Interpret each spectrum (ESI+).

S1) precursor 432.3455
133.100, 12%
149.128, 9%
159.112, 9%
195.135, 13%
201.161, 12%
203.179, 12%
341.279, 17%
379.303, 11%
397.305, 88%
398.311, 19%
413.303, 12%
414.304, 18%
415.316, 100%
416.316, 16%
Likely formula C27H42O3 ([M+NH4]+, ion C27H46NO3+). Estimated probability 0.95. Eluted at 577 s.

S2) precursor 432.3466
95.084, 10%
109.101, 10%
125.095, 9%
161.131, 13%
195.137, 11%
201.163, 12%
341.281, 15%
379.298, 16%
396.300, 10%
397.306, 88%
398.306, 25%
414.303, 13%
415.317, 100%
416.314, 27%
Composition C27H46NO3+; not identified further. Estimated probability 1.00. Eluted at 578 s.

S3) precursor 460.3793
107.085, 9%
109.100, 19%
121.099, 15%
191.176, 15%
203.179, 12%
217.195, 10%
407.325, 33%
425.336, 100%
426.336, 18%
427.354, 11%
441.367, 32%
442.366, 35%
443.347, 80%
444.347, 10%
Fragment formulas: 444.347 C28H46NO3+, 443.347 C29H47O3+, 442.366 C29H48NO2+, 426.336 C28H44NO2+, 425.336 C29H45O2+, 109.100 C8H13+. Composition C29H50NO3+; not identified further. Estimated probability 1.00. Eluted at 581 s.

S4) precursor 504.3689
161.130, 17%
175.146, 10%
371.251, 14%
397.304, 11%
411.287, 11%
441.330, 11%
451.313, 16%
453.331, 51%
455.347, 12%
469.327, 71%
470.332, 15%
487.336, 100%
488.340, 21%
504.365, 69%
Fragments: 487.336 C30H47O5+, 469.327 C30H45O4+. Likely formula C30H46O5 ([M+NH4]+, ion C30H50NO5+). Estimated probability 0.93. Eluted at 581 s.

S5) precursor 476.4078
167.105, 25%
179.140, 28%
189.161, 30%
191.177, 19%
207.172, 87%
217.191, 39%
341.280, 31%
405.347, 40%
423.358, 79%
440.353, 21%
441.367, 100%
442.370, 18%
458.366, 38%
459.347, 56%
Likely formula C30H50O3 ([M+NH4]+, ion C30H54NO3+). Estimated probability 0.93. Eluted at 586 s.

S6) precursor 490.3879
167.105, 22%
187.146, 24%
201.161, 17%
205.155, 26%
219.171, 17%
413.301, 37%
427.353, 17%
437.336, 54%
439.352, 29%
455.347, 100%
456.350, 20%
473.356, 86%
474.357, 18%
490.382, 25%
Peaks explained: 473.356 C30H49O4+, 455.347 C30H47O3+, 437.336 C30H45O2+. Likely formula C30H48O4 ([M+NH4]+, ion C30H52NO4+). Estimated probability 0.94. Eluted at 590 s.

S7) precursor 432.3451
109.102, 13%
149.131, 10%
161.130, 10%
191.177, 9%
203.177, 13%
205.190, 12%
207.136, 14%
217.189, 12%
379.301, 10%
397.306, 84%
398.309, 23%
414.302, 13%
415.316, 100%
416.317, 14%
Fragment formulas: 415.316 C27H43O3+, 397.306 C27H41O2+, 379.301 C27H39O+, 207.136 C13H19O2+, 109.102 C8H13+. Likely formula C27H42O3 ([M+NH4]+, ion C27H46NO3+). Estimated probability 0.96. Eluted at 591 s.

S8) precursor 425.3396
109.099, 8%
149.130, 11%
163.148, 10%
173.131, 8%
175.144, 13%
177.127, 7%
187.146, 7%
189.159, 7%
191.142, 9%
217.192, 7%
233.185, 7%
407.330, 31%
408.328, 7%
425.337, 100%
Main product ions: 407.330 C29H43O+, 191.142 C13H19O+, 177.127 C12H17O+, 173.131 C13H17+, 163.148 C12H19+, 109.099 C8H13+. Composition C29H45O2+; not identified further. Estimated probability 1.00. Eluted at 591 s.

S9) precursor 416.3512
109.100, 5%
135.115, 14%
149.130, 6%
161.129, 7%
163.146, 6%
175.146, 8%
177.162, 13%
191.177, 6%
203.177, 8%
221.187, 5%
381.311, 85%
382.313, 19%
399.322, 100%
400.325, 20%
Main product ions: 399.322 C27H43O2+, 381.311 C27H41O+, 221.187 C15H25O+, 135.115 C10H15+, 109.100 C8H13+. Likely formula C27H42O2 ([M+NH4]+, ion C27H46NO2+). Estimated probability 0.91. Eluted at 598 s.

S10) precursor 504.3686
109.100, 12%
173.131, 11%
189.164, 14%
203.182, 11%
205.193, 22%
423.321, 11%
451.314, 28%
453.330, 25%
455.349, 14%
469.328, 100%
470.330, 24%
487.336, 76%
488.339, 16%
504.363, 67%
Likely formula C30H46O5 ([M+NH4]+, ion C30H50NO5+). Estimated probability 0.93. Eluted at 600 s.

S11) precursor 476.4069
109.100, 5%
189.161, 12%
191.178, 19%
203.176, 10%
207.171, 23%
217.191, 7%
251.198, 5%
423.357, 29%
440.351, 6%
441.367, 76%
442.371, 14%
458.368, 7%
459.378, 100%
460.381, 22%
Likely formula C30H50O3 ([M+NH4]+, ion C30H54NO3+). Estimated probability 0.95. Eluted at 600 s.

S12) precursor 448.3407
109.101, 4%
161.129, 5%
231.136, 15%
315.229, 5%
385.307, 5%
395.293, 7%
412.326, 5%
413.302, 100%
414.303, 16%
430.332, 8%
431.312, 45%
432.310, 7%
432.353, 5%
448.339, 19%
Peaks explained: 431.312 C27H43O4+, 414.303 C26H40NO3+, 413.302 C27H41O3+, 231.136 C15H19O2+. Likely formula C27H42O4 ([M+NH4]+, ion C27H46NO4+). Estimated probability 0.91. Eluted at 601 s.

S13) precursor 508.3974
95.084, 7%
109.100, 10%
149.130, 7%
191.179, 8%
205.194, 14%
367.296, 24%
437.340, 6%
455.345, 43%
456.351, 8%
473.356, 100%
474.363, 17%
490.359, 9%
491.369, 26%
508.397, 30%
Likely formula C30H50O5 ([M+NH4]+, ion C30H54NO5+). Estimated probability 0.93. Eluted at 603 s.

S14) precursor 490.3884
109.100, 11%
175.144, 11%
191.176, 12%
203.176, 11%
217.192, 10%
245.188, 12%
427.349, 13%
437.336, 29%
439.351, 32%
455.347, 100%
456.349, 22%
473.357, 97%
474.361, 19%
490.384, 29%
Likely formula C30H48O4 ([M+NH4]+, ion C30H52NO4+). Estimated probability 0.97. Eluted at 605 s.

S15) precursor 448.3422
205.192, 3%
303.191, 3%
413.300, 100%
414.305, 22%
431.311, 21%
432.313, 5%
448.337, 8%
Peaks explained: 431.311 C27H43O4+, 413.300 C27H41O3+. Likely formula C27H42O4 ([M+NH4]+, ion C27H46NO4+). Estimated probability 0.95. Eluted at 606 s.

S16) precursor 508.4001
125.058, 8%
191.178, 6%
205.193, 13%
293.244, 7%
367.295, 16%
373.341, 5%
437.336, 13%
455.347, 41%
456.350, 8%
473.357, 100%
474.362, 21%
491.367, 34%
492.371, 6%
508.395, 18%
Fragments: 491.367 C30H51O5+, 473.357 C30H49O4+, 455.347 C30H47O3+, 437.336 C30H45O2+, 293.244 C19H33O2+, 125.058 C7H9O2+. Likely formula C30H50O5 ([M+NH4]+, ion C30H54NO5+). Estimated probability 0.92. Eluted at 610 s.

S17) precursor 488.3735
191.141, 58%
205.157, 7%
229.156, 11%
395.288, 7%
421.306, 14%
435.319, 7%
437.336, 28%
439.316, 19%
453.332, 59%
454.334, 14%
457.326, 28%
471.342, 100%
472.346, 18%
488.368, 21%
Assigned ions: 471.342 C30H47O4+, 453.332 C30H45O3+, 191.141 C13H19O+. Likely formula C30H46O4 ([M+NH4]+, ion C30H50NO4+). Estimated probability 0.96. Eluted at 612 s.
Possible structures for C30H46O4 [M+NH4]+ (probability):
- 10% enoxolone, CC1(C(=O)O)CCC2(C)CCC3(C)C(=CC(=O)C4C5(C)CCC(O)C(C)(C)C5CCC43C)C2C1
- 90% something else

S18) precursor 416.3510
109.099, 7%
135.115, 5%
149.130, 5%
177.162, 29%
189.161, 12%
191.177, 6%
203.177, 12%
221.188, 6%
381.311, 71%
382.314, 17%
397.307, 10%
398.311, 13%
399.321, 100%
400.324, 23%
Main product ions: 399.321 C27H43O2+, 381.311 C27H41O+, 221.188 C15H25O+, 135.115 C10H15+, 109.099 C8H13+. Likely formula C27H42O2 ([M+NH4]+, ion C27H46NO2+). Estimated probability 0.91. Eluted at 613 s.

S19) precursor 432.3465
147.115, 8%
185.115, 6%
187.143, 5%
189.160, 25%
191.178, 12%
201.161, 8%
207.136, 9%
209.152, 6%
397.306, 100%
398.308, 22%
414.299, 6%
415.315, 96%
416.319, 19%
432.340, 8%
Likely formula C27H42O3 ([M+NH4]+, ion C27H46NO3+). Class: Steroids and steroid derivatives. Estimated probability 0.98. Eluted at 614 s.

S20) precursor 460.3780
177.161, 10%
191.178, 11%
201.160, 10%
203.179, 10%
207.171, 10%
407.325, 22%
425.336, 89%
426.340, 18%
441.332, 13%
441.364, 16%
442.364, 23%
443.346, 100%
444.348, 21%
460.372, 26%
Composition C29H50NO3+; not identified further. Estimated probability 1.00. Eluted at 614 s.

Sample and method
Organism: Euphorbia platyclada
MS platform: Maxis II q-TOF
Preparation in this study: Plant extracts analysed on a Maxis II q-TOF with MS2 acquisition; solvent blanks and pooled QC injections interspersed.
Project: Various plant parts
